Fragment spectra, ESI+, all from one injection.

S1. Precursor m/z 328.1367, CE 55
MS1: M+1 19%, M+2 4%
[74.024 54] C2H4NO2+, [89.043 68] C4H9S+, [102.055 128] C4H8NO2+, [177.070 14], [178.078 547] C14H10+•, [179.086 999] C14H11+, [180.089 53], [202.780 17], [202.792 19], [304.864 13]
Result: Ion C19H22NO2S+, likely [M+H]+ of C19H21NO2S; structure open. Likely class: Fluorenes. Confidence 0.99. Observed at 624 s.
Candidates for C19H21NO2S [M+H]+, with the chance of each: 9H-fluoren-9-ylmethyl N-(3-methylsulfanylpropyl)carbamate, CSCCCNC(=O)OCC1c2ccccc2-c2ccccc21 (in silico), p=0.21; not listed, p=0.79

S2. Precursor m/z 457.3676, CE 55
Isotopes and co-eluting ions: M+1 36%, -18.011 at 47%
[81.070 195] C6H9+, [91.055 104] C7H7+, [93.070 185] C7H9+, [95.086 445] C7H11+, [105.070 141] C8H9+, [107.086 232] C8H11+, [109.102 201] C8H13+, [119.086 541] C9H11+, [121.101 163] C9H13+, [133.101 161] C10H13+, [135.117 124] C10H15+, [145.101 108] C11H13+, [147.117 110] C11H15+, [165.070 148] C13H9+, [173.133 110] C13H17+, [178.078 346] C14H10+•, [179.086 999] C14H11+, [180.089 134]
Result: Ion formula C30H49O3+; adduct and structure open. Likely class: Prenol lipids. Confidence 1.00. Observed at 611 s.

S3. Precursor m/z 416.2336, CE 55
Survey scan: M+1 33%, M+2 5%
[60.045 12], [91.055 11], [106.050 15], [116.035 21], [119.086 79] C9H11+, [120.089 18], [122.084 50], [135.092 25], [139.087 32], [145.061 21], [177.139 142] C11H17N2+, [178.078 491] C14H10+•, [179.086 999] C14H11+, [180.089 71]
Result: C26H30N3O2+ fits the precursor and fragments; [M+H]+ of C26H29N3O2. Structure not assigned. Observed at 617 s.

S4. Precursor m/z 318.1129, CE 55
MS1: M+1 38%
[68.050 16], [81.071 22], [95.086 15], [96.045 660] C5H6NO+, [96.123 12], [97.048 23], [108.010 11], [113.082 11], [166.074 18], [178.078 542] C14H10+•, [179.086 999] C14H11+, [180.089 87], [207.056 13], [211.937 14], [219.174 18], [250.875 13], [304.880 19]
Result: Ion C20H16NO3+, likely [M+H]+ of C20H15NO3; structure open. Likely class: Fluorenes. Confidence 0.90. Observed at 592 s.

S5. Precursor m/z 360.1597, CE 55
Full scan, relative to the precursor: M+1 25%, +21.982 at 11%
[66.000 36], [70.066 72] C4H8N+, [88.076 32], [93.070 67] C7H9+, [103.055 42] C8H7+, [109.129 26], [121.065 380] C8H9O+, [149.935 26], [178.078 619] C14H10+•, [179.086 999] C14H11+, [180.090 43], [304.866 38]
Result: Ion formula C23H22NO3+; adduct and structure open. Likely class: Fluorenes. Confidence 0.96. Observed at 591 s.

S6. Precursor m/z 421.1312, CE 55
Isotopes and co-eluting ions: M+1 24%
[56.966 132], [81.071 121] C6H9+, [93.070 85] C7H9+, [116.035 80], [119.086 81] C9H11+, [120.092 64], [121.101 67] C9H13+, [123.117 77] C9H15+, [130.066 85] C9H8N+, [147.117 81] C11H15+, [165.070 83] C13H9+, [178.078 536] C14H10+•, [179.086 999] C14H11+, [180.089 125], [287.738 64], [304.876 662], [376.013 75]
Result: Ion C25H22KN2O2+, likely [M+K]+ of C25H22N2O2; structure open. Likely class: Fluorenes. Another ion of the same compound would help confirm this. Confidence 0.90. Observed at 632 s.

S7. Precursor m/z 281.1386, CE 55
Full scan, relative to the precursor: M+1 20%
[55.055 80] C4H7+, [67.055 117] C5H7+, [69.071 64] C5H9+, [79.055 82] C6H7+, [81.071 110] C6H9+, [83.050 57] C5H7O+, [84.960 45], [91.055 44] C7H7+, [93.071 42] C7H9+, [95.086 78] C7H11+, [105.070 229] C8H9+, [107.086 57] C8H11+, [123.081 145] C8H11O+, [133.065 999] C9H9O+, [178.078 116] C14H10+•, [179.086 130] C14H11+, [267.000 86], [273.043 43]
Result: Ion formula C15H21O5+; adduct and structure open. Confidence 0.96. Observed at 617 s.

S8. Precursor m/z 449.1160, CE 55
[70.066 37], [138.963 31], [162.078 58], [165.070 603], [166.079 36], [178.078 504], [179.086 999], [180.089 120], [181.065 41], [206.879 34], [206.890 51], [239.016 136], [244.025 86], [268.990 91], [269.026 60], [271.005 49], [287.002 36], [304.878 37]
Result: No confident match or formula. Observed at 620 s.

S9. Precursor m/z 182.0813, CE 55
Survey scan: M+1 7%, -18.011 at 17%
[53.039 23], [56.966 28], [72.938 38], [91.055 170] C7H7+ (loss of C2H5NO3), [93.070 231] C7H9+ (loss of C2H3NO3), [95.050 138] C6H7O+ (loss of C3H5NO2), [103.055 225] C8H7+ (loss of CH5NO3), [105.034 25], [113.964 97], [121.065 999] C8H9O+ (loss of CH3NO2), [122.069 27], [131.974 48], [152.062 303], [153.070 666], [154.073 163], [169.065 40], [178.078 31], [180.085 215]
Result: Ion formula C9H12NO3+; adduct and structure open. Confidence 0.94. Observed at 630 s.

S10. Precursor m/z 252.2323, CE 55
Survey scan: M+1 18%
[55.055 101] C4H7+, [57.071 75] C4H9+, [67.055 77] C5H7+, [69.071 164] C5H9+, [81.071 124] C6H9+, [83.086 62] C6H11+, [84.045 46] C4H6NO+, [93.070 40] C7H9+, [95.086 128] C7H11+, [96.045 172] C5H6NO+, [108.081 132] C7H10N+, [109.065 120] C7H9O+, [111.068 73], [112.076 172] C6H10NO+, [203.816 51], [224.201 136], [234.222 72] C16H28N+ (loss of H2O), [252.232 999] C16H30NO+ (precursor)
Result: Ion formula C16H30NO+; adduct and structure open. Confidence 0.99. Observed at 623 s.

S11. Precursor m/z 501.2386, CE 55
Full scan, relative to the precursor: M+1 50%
[57.071 26], [60.896 20], [71.086 19], [78.061 17], [86.097 97] C5H12N+, [102.091 20], [103.055 34], [119.086 29], [120.081 283] C8H10N+, [133.852 20], [165.070 57] C13H9+, [178.078 502] C14H10+•, [179.086 999] C14H11+, [180.089 116], [264.031 20], [283.263 22]
Result: Ion formula C30H33N2O5+; adduct and structure open. Likely class: Carboxylic acids and derivatives. Confidence 1.00. Observed at 615 s.

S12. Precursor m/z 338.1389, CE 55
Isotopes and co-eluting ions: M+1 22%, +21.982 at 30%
[55.055 124] C4H7+, [57.071 111] C4H9+, [69.071 200] C5H9+, [70.066 296] C4H8N+, [81.071 125] C6H9+, [83.086 127] C6H11+, [93.071 65] C7H9+, [95.086 119] C7H11+, [97.102 62] C7H13+, [114.056 101] C5H8NO2+, [121.102 60] C9H13+, [165.070 186] C13H9+, [167.086 143] C13H11+, [178.078 661] C14H10+•, [179.086 999] C14H11+, [180.089 84], [195.081 73] C14H11O+, [206.885 65]
Result: Ion formula C20H20NO4+; adduct and structure open. Likely class: Fluorenes. Confidence 1.00. Observed at 608 s.

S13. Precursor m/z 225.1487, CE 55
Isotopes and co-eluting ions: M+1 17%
[55.055 47] C4H7+, [57.071 86] C4H9+, [67.055 94] C5H7+, [69.071 30] C5H9+, [79.055 37] C6H7+, [81.071 66] C6H9+, [91.055 40] C7H7+, [95.050 78] C6H7O+, [95.086 32] C7H11+, [105.070 42] C8H9+, [109.065 45] C7H9O+, [127.039 48] C6H7O3+ (loss of C7H14), [137.060 34] C8H9O2+ (loss of C5H12O), [140.047 188] C7H8O3+•, [178.078 85], [179.086 112], [197.154 51] C12H21O2+ (loss of CO), [225.149 999] C13H21O3+ (precursor)
Result: Ion C13H21O3+, likely [M+H]+ of C13H20O3; structure open. Likely class: Pyrans. Confidence 1.00. Observed at 618 s.
Candidates for C13H20O3 [M+H]+, with the chance of each: 6-heptyl-4-methoxypyran-2-one, CCCCCCCc1cc(OC)cc(=O)o1, p=0.18; 5-heptyl-4-hydroxy-3-methylpyran-2-one, CCCCCCCc1coc(=O)c(C)c1O, p=0.04; not listed, p=0.78

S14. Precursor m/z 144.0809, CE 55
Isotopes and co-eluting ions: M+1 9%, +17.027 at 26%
[62.930 113], [84.960 120], [91.055 39] C7H7+ (loss of C3H3N), [102.971 15], [103.055 32] C8H7+ (loss of C2H3N), [103.956 17], [115.055 108] C9H7+ (loss of CH3N), [116.062 12], [117.058 51] C8H7N+•, [117.070 282] C9H9+ (loss of HCN), [118.065 13] C8H8N+ (loss of C2H2), [118.073 11], [121.966 174], [127.055 22] C10H7+ (loss of NH3), [128.050 29] C9H6N+ (loss of CH4), [128.062 9], [142.065 20], [144.081 999] C10H10N+ (precursor)
Result: Ion formula C10H10N+; adduct and structure open. Confidence 1.00. Observed at 633 s.

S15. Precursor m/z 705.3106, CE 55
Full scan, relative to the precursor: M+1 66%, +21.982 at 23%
[70.066 11], [72.081 64] C4H10N+, [84.081 52] C5H10N+, [86.061 81] C4H8NO+, [88.022 48] C3H6NS+, [98.061 12], [113.071 13], [127.087 58] C6H11N2O+, [155.118 38], [173.074 38], [178.078 487] C9H9FN3+, [179.086 999], [180.089 99], [187.053 11], [191.085 15], [217.988 12], [284.107 12], [375.216 13]
Result: Best formula C31H42F2N10O5S as [M+H]+; not identified further. Observed at 637 s.

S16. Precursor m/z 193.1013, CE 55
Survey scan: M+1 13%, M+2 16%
[56.966 13], [80.050 13], [91.055 13], [93.071 12], [103.055 12], [105.070 13], [107.050 12], [107.961 19], [121.065 52], [135.044 62], [146.060 28], [151.063 12], [164.071 22], [165.070 93] C13H9+ (loss of C2H4), [177.070 29], [178.078 999] C14H10+•, [179.081 80], [193.101 151] C15H13+ (precursor)
Result: Ion formula C15H13+; adduct and structure open. Confidence 0.96. Observed at 613 s.
Candidates for C15H14O [M+H-H2O]+, with the chance of each: 10-methyl-9,10-dihydroanthracen-9-ol, CC1c2ccccc2C(O)c2ccccc21, p=0.09; p-Methoxystilbene, COc1ccc(C=Cc2ccccc2)cc1, p=0.07; not listed, p=0.84

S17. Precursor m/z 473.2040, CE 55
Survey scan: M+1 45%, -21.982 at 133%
[63.077 30], [71.013 26], [71.060 27], [71.071 37], [71.095 27], [74.095 28], [86.097 121] C5H12N+, [104.908 56], [105.921 24], [110.072 26], [118.106 27], [121.065 150] C8H9O+, [133.883 26], [138.053 36], [178.078 465] C14H10+•, [179.086 999] C14H11+, [180.089 65], [304.876 35]
Result: Ion C26H30N2NaO5+, likely [M+Na]+ of C26H30N2O5; structure open. Confidence 0.94. Observed at 595 s.
Candidates for C26H30N2O5 [M+Na]+, with the chance of each: CCC(C)C(NC(=O)OCC1c2ccccc2-c2ccccc21)C(=O)N1CCCC1C(=O)O, p=0.06; CC(C)CC(NC(=O)C1CCCN1C(=O)OCC1c2ccccc2-c2ccccc21)C(=O)O, p=0.06; CC(C)CC(NC(=O)OCC1c2ccccc2-c2ccccc21)C(=O)N1CCCC1C(=O)O, p=0.05; CC(C)(C)N(CC(=O)O)C(=O)C1(NC(=O)OCC2c3ccccc3-c3ccccc32)CCC1, p=0.04; not listed, p=0.79

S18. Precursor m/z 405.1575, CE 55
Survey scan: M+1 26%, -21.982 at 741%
[56.966 108], [72.064 67], [87.925 60], [91.879 60], [98.889 64], [121.101 62] C9H13+, [129.018 97], [131.002 102], [136.824 69], [159.864 65], [178.078 731] C14H10+•, [179.086 999] C14H11+, [180.089 79], [210.053 74] C11H9NNaO2+, [304.878 155], [324.380 65], [348.803 67]
Result: Ion C25H22N2NaO2+, likely [M+Na]+ of C25H22N2O2; structure open. Likely class: Fluorenes. Another ion of the same compound would help confirm this. Confidence 0.91. Observed at 641 s.

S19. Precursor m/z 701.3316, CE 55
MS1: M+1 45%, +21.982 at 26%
[67.055 13], [84.081 203] C5H10N+, [100.076 16], [111.092 18], [112.076 24], [127.087 63] C6H11N2O+, [139.087 96] C7H11N2O+, [150.128 14], [167.082 16], [168.090 15], [178.078 523] C9H9FN3+, [179.086 999], [180.089 99], [182.092 41], [193.134 14], [223.144 41], [238.155 15], [266.150 45]
Result: Formula only (level 4): C32H42F2N10O6, [M+H]+. Observed at 606 s.

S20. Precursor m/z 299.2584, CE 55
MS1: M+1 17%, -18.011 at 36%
[55.055 595] C4H7+, [57.034 288] C3H5O+, [57.071 999] C4H9+, [67.055 579] C5H7+, [69.071 326] C5H9+, [71.086 414] C5H11+, [81.071 704] C6H9+, [83.086 273] C6H11+, [85.102 246] C6H13+, [91.058 250], [95.086 656] C7H11+, [109.101 243] C8H13+, [165.070 531], [178.078 773], [179.086 795], [204.775 732], [268.997 443], [285.029 366]
Result: Ion formula C18H35O3+; adduct and structure open. Confidence 0.99. Observed at 605 s.

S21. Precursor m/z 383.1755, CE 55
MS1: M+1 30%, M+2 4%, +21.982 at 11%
[86.961 12], [117.070 23], [130.065 20], [132.081 47] C9H10N+, [143.073 23], [144.081 642] C10H10N+, [145.084 22], [156.081 58] C11H10N+, [157.089 94], [165.070 31], [177.070 13], [178.078 495] C14H10+•, [179.086 999] C14H11+, [180.089 75], [304.874 51]
Result: Ion C25H23N2O2+, likely [M+H]+ of C25H22N2O2; structure open. Likely class: Fluorenes. Confidence 0.98. Observed at 638 s.
Candidates for C25H22N2O2 [M+H]+, with the chance of each: 9H-fluoren-9-ylmethyl N-[2-(1H-indol-3-yl)ethyl]carbamate, O=C(NCCc1c[nH]c2ccccc12)OCC1c2ccccc2-c2ccccc21 (in silico), p=0.14; not listed, p=0.86

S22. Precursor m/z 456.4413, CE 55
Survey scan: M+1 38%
[57.071 275] C4H9+, [69.071 93] C5H9+, [70.066 279], [71.086 167] C5H11+, [81.070 113] C6H9+, [88.076 339], [91.055 131] C7H7+, [93.070 82] C7H9+, [95.086 221] C7H11+, [102.092 265], [107.086 91] C8H11+, [109.102 103] C8H13+, [119.086 999] C9H11+, [121.102 75] C9H13+, [178.078 206], [179.086 492], [200.201 577] C12H26NO+, [283.263 804]
Result: Ion formula C28H58NO3+; adduct and structure open. Confidence 0.99. Observed at 621 s.

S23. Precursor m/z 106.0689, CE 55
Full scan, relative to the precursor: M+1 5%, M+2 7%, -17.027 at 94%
[50.035 26], [51.081 22], [52.943 22], [58.066 36], [61.011 457] C2H5S+ (loss of C2H7N), [64.928 766], [65.050 24], [79.055 115], [89.043 999] C4H9S+ (loss of NH3), [91.055 55], [95.050 91], [106.065 49]
Result: Ion formula C4H12NS+; adduct and structure open. Likely class: Thioethers. Confidence 1.00. Observed at 621 s.

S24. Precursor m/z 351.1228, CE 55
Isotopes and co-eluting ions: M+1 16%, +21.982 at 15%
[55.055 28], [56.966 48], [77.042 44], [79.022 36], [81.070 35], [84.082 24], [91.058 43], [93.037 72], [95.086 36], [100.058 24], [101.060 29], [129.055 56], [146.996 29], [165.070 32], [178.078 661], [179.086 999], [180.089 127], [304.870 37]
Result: Unassigned. Observed at 610 s.

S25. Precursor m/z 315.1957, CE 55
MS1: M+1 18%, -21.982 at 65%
[57.071 89] C4H9+, [69.071 68] C5H9+, [81.071 79] C6H9+, [95.086 59] C7H11+, [117.070 108] C9H9+, [131.086 99] C10H11+, [145.065 126] C10H9O+, [147.081 103] C10H11O+, [157.065 96] C11H9O+, [171.081 230] C12H11O+, [178.078 214], [179.086 280], [187.112 999] C13H15O+, [188.115 62], [199.112 126] C14H15O+, [213.127 161], [284.295 62], [304.876 80]
Result: Ion C20H27O3+, likely [M+H]+ of C20H26O3; structure open. Likely class: Prenol lipids. Confidence 0.95. Observed at 620 s.

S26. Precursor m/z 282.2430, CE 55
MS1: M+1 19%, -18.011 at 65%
[55.055 304] C4H7+, [67.055 291] C5H7+, [69.071 362] C5H9+, [81.070 308] C6H9+, [83.086 221] C6H11+, [86.061 311] C4H8NO+, [93.071 228] C7H9+, [95.086 284] C7H11+, [96.081 239] C6H10N+, [110.060 999] C6H8NO+, [134.097 306] C9H12N+, [178.078 467], [179.086 534], [236.237 307], [240.233 240] C15H30NO+ (loss of C2H2O), [259.016 422], [264.232 471], [272.995 252]
Result: Ion formula C17H32NO2+; adduct and structure open. Confidence 0.99. Observed at 636 s.

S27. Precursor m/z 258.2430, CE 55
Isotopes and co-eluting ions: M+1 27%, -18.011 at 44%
[55.055 221] C4H7+, [57.071 304] C4H9+, [60.045 122] C2H6NO+, [69.071 441] C5H9+, [71.086 75] C5H11+, [83.086 271] C6H11+, [84.081 383] C5H10N+, [97.102 131] C7H13+, [104.908 83], [112.131 54], [129.018 84], [156.081 148], [165.070 72], [178.078 237], [179.086 360], [198.222 999] C13H28N+ (loss of C2H4O2), [199.225 86], [251.977 93]
Result: Ion C15H32NO2+, likely [M+H]+ of C15H31NO2; structure open. Confidence 0.98. Observed at 598 s.

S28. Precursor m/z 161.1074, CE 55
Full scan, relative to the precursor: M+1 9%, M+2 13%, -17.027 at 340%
[70.066 232] C4H8N+ (loss of C6H5N), [70.942 20], [71.069 20], [72.081 25], [84.960 17], [91.055 34], [103.055 15], [105.070 57] C8H9+ (loss of C2H4N2), [114.055 45], [115.055 20], [117.070 82] C9H9+ (loss of CH4N2), [132.081 64] C9H10N+ (loss of CH3N), [133.101 16], [138.034 41], [143.073 53], [144.081 999] C10H10N+ (loss of NH3), [145.065 25], [145.084 44]
Result: Ion C10H13N2+, likely [M+H]+ of C10H12N2; structure open. Likely class: Indoles and derivatives. Confidence 0.92. Observed at 631 s.
Candidates for C10H12N2 [M+H]+, with the chance of each: Tryptamine, NCCc1c[nH]c2ccccc12, p=0.20; not listed, p=0.80

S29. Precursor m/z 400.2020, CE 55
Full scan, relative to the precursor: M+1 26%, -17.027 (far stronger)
[55.055 124] C4H7+, [63.057 87], [69.071 83] C5H9+, [70.030 168] C3H4NO+, [91.055 138] C7H7+, [95.086 122] C7H11+, [116.035 920], [117.070 76] C9H9+, [119.086 999] C9H11+, [120.089 146], [145.061 731], [146.064 76], [165.070 81], [178.078 478] C14H10+•, [179.086 706] C14H11+, [180.089 135], [302.907 71], [304.869 566]
Result: Ion formula C25H26N3O2+; adduct and structure open. Another ion of the same compound would help confirm this. Confidence 0.97. Observed at 632 s.

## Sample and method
Organism or sample type: Bacteroides fragilis
Acquired on: Thermo Q-Exactive HF
Preparation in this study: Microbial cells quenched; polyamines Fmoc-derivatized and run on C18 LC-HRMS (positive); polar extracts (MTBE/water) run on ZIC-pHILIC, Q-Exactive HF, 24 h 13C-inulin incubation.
Sample metadata: material: microbial cells; treatment: 13C-labelled inulin tracer; strain: ATCC 25285; method: Fmoc-derivatization-LC-HRMS; time: 24 h
Project: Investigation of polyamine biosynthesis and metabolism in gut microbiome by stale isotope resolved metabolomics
